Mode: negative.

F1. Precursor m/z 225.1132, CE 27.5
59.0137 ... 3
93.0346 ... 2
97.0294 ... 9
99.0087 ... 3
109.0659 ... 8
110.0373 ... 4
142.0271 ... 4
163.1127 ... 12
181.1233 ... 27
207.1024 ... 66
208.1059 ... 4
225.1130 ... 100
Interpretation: Ion C12H17O4-, likely [M-H]- of C12H18O4; structure open. Confidence 0.99.
Annotated peaks: 225.1130 C12H17O4- (precursor); 207.1024 C12H15O3- (H2O lost); 181.1233 C11H17O2- (CO2 lost); 163.1127 C11H15O- (CH2O3 lost); 109.0659 C7H9O-; 99.0087 C4H3O3-; 97.0294 C5H5O2-; 59.0137 C2H3O2-
Chance of each structure for C12H18O4 [M-H]-: 7-(2-hydroxy-5-oxocyclopenten-1-yl)heptanoic acid, O=C(O)CCCCCCC1=C(O)CCC1=O 0.17; 6-(2-formyl-5-oxocyclopentyl)hexanoic acid, O=CC1CCC(=O)C1CCCCCC(=O)O 0.07; 7-(4-hydroxy-5-oxocyclopenten-1-yl)heptanoic acid, O=C(O)CCCCCCC1=CCC(O)C1=O 0.03; something else 0.73

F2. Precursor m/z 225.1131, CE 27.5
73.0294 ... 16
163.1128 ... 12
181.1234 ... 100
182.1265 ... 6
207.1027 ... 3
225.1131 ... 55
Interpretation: Ion C12H17O4-, likely [M-H]- of C12H18O4; structure open. Confidence 0.99.
Annotated peaks: 225.1131 C12H17O4- (precursor); 181.1234 C11H17O2- (CO2 lost); 163.1128 C11H15O- (CH2O3 lost); 73.0294 C3H5O2-

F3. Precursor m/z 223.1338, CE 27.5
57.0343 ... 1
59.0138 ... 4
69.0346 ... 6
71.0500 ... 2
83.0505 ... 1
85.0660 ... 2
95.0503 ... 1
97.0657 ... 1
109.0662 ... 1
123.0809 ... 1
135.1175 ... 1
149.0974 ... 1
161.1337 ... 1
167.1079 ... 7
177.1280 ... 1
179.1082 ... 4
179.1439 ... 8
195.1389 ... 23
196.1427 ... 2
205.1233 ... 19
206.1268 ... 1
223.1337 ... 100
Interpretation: The ion is C13H19O3-. Class: Fatty Acyls. Confidence 1.00.
Annotated peaks: 223.1337 C13H19O3- (precursor); 205.1233 C13H17O2- (H2O lost); 195.1389 C12H19O2- (CO lost); 179.1439 C12H19O- (CO2 lost); 179.1082 C11H15O2- (C2H4O lost); 167.1079 C10H15O2- (C3H4O lost); 161.1337 C12H17- (CH2O3 lost); 149.0974 C10H13O- (C3H6O2 lost); 85.0660 C5H9O-; 71.0500 C4H7O-; 69.0346 C4H5O-; 59.0138 C2H3O2-; 57.0343 C3H5O-

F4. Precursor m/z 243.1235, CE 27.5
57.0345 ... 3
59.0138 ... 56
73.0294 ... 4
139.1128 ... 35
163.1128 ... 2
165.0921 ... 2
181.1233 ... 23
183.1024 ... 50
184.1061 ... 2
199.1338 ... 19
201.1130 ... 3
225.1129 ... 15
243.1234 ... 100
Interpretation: The ion is C12H19O5-. Confidence 1.00.
Annotated peaks: 243.1234 C12H19O5- (precursor); 225.1129 C12H17O4- (H2O lost); 201.1130 C10H17O4- (C2H2O lost); 199.1338 C11H19O3- (CO2 lost); 183.1024 C10H15O3- (C2H4O2 lost); 181.1233 C11H17O2- (CH2O3 lost); 139.1128 C9H15O-; 73.0294 C3H5O2-; 59.0138 C2H3O2-; 57.0345 C3H5O-

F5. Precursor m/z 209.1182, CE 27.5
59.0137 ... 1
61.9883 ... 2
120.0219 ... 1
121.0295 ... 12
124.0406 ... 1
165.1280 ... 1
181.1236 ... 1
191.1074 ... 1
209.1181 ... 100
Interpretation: The ion is C12H17O3-. Confidence 1.00.
Annotated peaks: 209.1181 C12H17O3- (precursor); 191.1074 C12H15O2- (H2O lost); 181.1236 C11H17O2- (CO lost); 165.1280 C11H17O- (CO2 lost); 121.0295 C7H5O2- (C5H12O lost); 59.0137 C2H3O2-

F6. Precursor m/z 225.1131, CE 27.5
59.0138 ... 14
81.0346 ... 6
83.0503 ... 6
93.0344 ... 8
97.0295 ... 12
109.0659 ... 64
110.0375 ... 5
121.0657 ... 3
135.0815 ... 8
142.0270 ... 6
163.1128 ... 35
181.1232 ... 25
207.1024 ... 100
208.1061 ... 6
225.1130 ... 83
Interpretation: Ion C12H17O4-, likely [M-H]- of C12H18O4; structure open. Confidence 0.96.
Annotated peaks: 225.1130 C12H17O4- (precursor); 207.1024 C12H15O3- (H2O lost); 181.1232 C11H17O2- (CO2 lost); 163.1128 C11H15O- (CH2O3 lost); 135.0815 C9H11O- (C3H6O3 lost); 109.0659 C7H9O-; 97.0295 C5H5O2-; 93.0344 C6H5O-; 83.0503 C5H7O-; 81.0346 C5H5O-; 59.0138 C2H3O2-
Chance of each structure for C12H18O4 [M-H]-: 7-(2-hydroxy-5-oxocyclopenten-1-yl)heptanoic acid, O=C(O)CCCCCCC1=C(O)CCC1=O 0.16; 6-(2-formyl-5-oxocyclopentyl)hexanoic acid, O=CC1CCC(=O)C1CCCCCC(=O)O 0.07; 7-(4-hydroxy-5-oxocyclopenten-1-yl)heptanoic acid, O=C(O)CCCCCCC1=CCC(O)C1=O 0.03; something else 0.74

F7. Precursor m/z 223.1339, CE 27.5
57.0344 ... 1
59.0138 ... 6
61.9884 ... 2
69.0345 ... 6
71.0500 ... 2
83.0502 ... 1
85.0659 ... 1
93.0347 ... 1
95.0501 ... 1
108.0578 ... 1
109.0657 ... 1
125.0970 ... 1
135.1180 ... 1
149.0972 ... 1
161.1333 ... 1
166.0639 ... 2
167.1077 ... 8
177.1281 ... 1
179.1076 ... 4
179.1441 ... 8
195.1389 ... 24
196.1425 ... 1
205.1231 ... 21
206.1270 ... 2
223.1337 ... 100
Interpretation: The ion is C13H19O3-. Class: Fatty Acyls. Confidence 1.00.
Annotated peaks: 223.1337 C13H19O3- (precursor); 205.1231 C13H17O2- (H2O lost); 195.1389 C12H19O2- (CO lost); 179.1441 C12H19O- (CO2 lost); 179.1076 C11H15O2- (C2H4O lost); 177.1281 C12H17O- (CH2O2 lost); 167.1077 C10H15O2- (C3H4O lost); 161.1333 C12H17- (CH2O3 lost); 149.0972 C10H13O- (C3H6O2 lost); 135.1180 C10H15- (C3H4O3 lost); 125.0970 C8H13O- (C5H6O2 lost); 109.0657 C7H9O-; 95.0501 C6H7O-; 85.0659 C5H9O-; 83.0502 C5H7O-; 71.0500 C4H7O-; 69.0345 C4H5O-; 59.0138 C2H3O2-; 57.0344 C3H5O-

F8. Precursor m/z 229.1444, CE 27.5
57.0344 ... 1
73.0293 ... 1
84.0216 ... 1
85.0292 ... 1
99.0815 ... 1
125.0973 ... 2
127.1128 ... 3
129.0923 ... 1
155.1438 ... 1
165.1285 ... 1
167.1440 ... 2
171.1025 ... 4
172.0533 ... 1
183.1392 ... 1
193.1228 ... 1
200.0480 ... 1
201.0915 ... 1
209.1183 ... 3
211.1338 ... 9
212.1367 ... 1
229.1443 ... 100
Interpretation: The ion is C12H21O4-. Confidence 1.00.
Annotated peaks: 229.1443 C12H21O4- (precursor); 211.1338 C12H19O3- (H2O lost); 183.1392 C11H19O2- (CH2O2 lost); 171.1025 C9H15O3- (C3H6O lost); 167.1440 C11H19O- (CH2O3 lost); 165.1285 C11H17O- (CH2O2 + H2O lost); 155.1438 C10H19O- (C2H2O3 lost); 129.0923 C7H13O2-; 127.1128 C8H15O-; 125.0973 C8H13O-; 99.0815 C6H11O-; 85.0292 C4H5O2-; 73.0293 C3H5O2-; 57.0344 C3H5O-

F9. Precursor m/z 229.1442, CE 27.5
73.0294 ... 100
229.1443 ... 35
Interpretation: The ion is C12H21O4-. Confidence 0.97.
Annotated peaks: 229.1443 C12H21O4- (precursor); 73.0294 C3H5O2-

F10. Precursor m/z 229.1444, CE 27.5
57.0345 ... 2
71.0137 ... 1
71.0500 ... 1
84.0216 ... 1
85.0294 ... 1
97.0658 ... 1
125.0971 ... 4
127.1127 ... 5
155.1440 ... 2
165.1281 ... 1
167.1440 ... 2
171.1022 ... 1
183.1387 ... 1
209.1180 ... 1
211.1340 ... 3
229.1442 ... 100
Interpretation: The ion is C12H21O4-. Confidence 1.00.
Annotated peaks: 229.1442 C12H21O4- (precursor); 211.1340 C12H19O3- (H2O lost); 183.1387 C11H19O2- (CH2O2 lost); 171.1022 C9H15O3- (C3H6O lost); 167.1440 C11H19O- (CH2O3 lost); 165.1281 C11H17O- (CH2O2 + H2O lost); 155.1440 C10H19O- (C2H2O3 lost); 127.1127 C8H15O-; 125.0971 C8H13O-; 97.0658 C6H9O-; 85.0294 C4H5O2-; 71.0500 C4H7O-; 71.0137 C3H3O2-; 57.0345 C3H5O-

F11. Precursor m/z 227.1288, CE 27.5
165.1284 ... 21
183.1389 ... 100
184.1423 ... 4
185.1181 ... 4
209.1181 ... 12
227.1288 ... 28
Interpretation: The ion is C12H19O4-. Class: Fatty Acyls. Confidence 1.00.
Annotated peaks: 227.1288 C12H19O4- (precursor); 209.1181 C12H17O3- (H2O lost); 183.1389 C11H19O2- (CO2 lost); 165.1284 C11H17O- (CH2O3 lost)

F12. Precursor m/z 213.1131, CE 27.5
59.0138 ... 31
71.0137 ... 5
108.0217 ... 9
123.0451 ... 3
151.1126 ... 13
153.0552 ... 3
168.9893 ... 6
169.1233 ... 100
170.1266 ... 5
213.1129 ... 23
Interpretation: Ion C11H17O4-, likely [M-H]- of C11H18O4; structure open. Confidence 0.95.
Annotated peaks: 213.1129 C11H17O4- (precursor); 169.1233 C10H17O2- (CO2 lost); 151.1126 C10H15O- (CH2O3 lost); 71.0137 C3H3O2-; 59.0138 C2H3O2-

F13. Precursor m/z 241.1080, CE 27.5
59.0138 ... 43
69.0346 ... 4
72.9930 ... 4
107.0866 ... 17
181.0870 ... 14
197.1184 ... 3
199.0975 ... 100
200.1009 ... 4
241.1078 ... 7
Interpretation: The ion is C12H17O5-. Confidence 1.00.
Annotated peaks: 241.1078 C12H17O5- (precursor); 199.0975 C10H15O4- (C2H2O lost); 181.0870 C10H13O3- (C2H4O2 lost); 107.0866 C8H11-; 59.0138 C2H3O2-

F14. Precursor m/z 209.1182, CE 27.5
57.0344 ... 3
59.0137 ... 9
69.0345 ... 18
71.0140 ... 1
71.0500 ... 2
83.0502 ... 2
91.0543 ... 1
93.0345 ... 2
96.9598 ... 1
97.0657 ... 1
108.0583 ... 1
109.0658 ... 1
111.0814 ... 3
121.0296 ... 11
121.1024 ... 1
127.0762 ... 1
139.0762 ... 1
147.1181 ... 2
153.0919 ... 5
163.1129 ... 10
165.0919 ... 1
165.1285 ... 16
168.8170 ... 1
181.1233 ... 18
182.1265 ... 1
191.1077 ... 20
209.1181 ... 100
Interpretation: The ion is C12H17O3-. Confidence 1.00.
Annotated peaks: 209.1181 C12H17O3- (precursor); 191.1077 C12H15O2- (H2O lost); 181.1233 C11H17O2- (CO lost); 165.1285 C11H17O- (CO2 lost); 165.0919 C10H13O2- (C2H4O lost); 163.1129 C11H15O- (CH2O2 lost); 153.0919 C9H13O2- (C3H4O lost); 147.1181 C11H15- (CH2O3 lost); 139.0762 C8H11O2- (C4H6O lost); 121.1024 C9H13- (C3H4O3 lost); 121.0296 C7H5O2- (C5H12O lost); 111.0814 C7H11O- (C5H6O2 lost); 109.0658 C7H9O-; 97.0657 C6H9O-; 93.0345 C6H5O-; 83.0502 C5H7O-; 71.0500 C4H7O-; 69.0345 C4H5O-; 59.0137 C2H3O2-; 57.0344 C3H5O-

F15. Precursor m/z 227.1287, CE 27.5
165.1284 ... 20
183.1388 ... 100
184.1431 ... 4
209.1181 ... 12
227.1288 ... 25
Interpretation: The ion is C12H19O4-. Class: Fatty Acyls. Confidence 1.00.
Annotated peaks: 227.1288 C12H19O4- (precursor); 209.1181 C12H17O3- (H2O lost); 183.1388 C11H19O2- (CO2 lost); 165.1284 C11H17O- (CH2O3 lost)

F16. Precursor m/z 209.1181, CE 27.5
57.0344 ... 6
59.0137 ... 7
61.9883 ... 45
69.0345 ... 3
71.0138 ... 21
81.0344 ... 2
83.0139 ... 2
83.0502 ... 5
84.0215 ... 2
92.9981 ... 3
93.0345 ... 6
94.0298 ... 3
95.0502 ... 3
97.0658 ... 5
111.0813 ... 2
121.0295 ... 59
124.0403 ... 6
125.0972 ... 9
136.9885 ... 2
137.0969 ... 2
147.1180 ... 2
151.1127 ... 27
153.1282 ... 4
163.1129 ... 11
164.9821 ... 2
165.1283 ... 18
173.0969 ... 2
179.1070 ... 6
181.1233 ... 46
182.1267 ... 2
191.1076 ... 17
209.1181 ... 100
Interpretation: The ion is C12H17O3-. Confidence 1.00.
Annotated peaks: 209.1181 C12H17O3- (precursor); 191.1076 C12H15O2- (H2O lost); 181.1233 C11H17O2- (CO lost); 165.1283 C11H17O- (CO2 lost); 163.1129 C11H15O- (CH2O2 lost); 153.1282 C10H17O- (C2O2 lost); 151.1127 C10H15O- (C2H2O2 lost); 125.0972 C8H13O- (C4H4O2 lost); 121.0295 C7H5O2- (C5H12O lost); 111.0813 C7H11O- (C5H6O2 lost); 97.0658 C6H9O-; 95.0502 C6H7O-; 93.0345 C6H5O-; 83.0502 C5H7O-; 71.0138 C3H3O2-; 69.0345 C4H5O-; 59.0137 C2H3O2-; 57.0344 C3H5O-

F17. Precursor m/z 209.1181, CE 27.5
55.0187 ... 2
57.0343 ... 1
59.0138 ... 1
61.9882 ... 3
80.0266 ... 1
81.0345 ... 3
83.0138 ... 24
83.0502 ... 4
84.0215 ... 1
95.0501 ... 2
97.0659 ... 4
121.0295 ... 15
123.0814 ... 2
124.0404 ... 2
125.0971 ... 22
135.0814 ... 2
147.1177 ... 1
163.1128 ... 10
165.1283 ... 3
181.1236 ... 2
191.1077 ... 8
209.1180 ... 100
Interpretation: The ion is C12H17O3-. Confidence 1.00.
Annotated peaks: 209.1180 C12H17O3- (precursor); 191.1077 C12H15O2- (H2O lost); 181.1236 C11H17O2- (CO lost); 165.1283 C11H17O- (CO2 lost); 163.1128 C11H15O- (CH2O2 lost); 135.0814 C9H11O- (C3H6O2 lost); 125.0971 C8H13O- (C4H4O2 lost); 123.0814 C8H11O- (C4H6O2 lost); 121.0295 C7H5O2- (C5H12O lost); 97.0659 C6H9O-; 95.0501 C6H7O-; 83.0502 C5H7O-; 83.0138 C4H3O2-; 81.0345 C5H5O-; 59.0138 C2H3O2-; 57.0343 C3H5O-; 55.0187 C3H3O-

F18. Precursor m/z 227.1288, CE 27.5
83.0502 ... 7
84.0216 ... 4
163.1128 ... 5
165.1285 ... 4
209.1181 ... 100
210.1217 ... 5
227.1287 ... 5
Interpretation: The ion is C12H19O4-. Confidence 1.00.
Annotated peaks: 227.1287 C12H19O4- (precursor); 209.1181 C12H17O3- (H2O lost); 165.1285 C11H17O- (CH2O3 lost); 163.1128 C11H15O- (CH2O2 + H2O lost); 83.0502 C5H7O-

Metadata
Study organism: Solanum nigrum
Mass spectrometer: Q Exactive
Study: Reference metabolome of Solanum nigrum, several tissues, redundant spectra removed
